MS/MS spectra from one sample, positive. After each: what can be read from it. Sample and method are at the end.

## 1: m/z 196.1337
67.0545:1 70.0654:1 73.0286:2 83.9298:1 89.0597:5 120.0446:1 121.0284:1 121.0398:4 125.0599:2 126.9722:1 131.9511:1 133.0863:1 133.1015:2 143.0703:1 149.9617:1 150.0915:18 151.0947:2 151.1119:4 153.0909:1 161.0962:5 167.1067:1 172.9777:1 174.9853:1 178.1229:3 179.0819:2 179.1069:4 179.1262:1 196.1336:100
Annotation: Fragment formulas: 161.0962 C11H13O+, 150.0915 C9H12NO+. Composition C11H18NO2+; not identified further. Observed at 0.9 min.

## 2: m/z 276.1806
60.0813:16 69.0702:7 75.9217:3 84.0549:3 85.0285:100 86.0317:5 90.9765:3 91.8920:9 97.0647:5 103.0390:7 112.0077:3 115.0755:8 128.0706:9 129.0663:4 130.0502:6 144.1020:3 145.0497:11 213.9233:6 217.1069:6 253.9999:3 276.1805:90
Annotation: acylcarnitine; CAR 6:0;O; C13H25NO5; [M+H]+. Observed at 0.9 min.

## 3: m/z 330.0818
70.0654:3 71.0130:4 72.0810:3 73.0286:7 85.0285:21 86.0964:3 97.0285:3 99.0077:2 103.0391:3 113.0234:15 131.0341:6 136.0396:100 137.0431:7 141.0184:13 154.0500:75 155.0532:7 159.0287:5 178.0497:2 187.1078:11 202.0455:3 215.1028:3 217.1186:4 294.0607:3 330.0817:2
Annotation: Fragment formulas: 154.0500 C7H8NO3+, 136.0396 C7H6NO2+, 85.0285 C4H5O2+. Likely formula C13H15NO9 ([M+H]+, ion C13H16NO9+). Observed at 1.0 min.

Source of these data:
Organism: Homo sapiens
MS platform: Q Exactive
Preparation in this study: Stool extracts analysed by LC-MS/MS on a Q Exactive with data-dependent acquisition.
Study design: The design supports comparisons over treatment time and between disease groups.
Time: week 2
Material: feces
Clinical group: Crohn's disease
Study: Untargeted Metabolomics Samples UCSD
Accession: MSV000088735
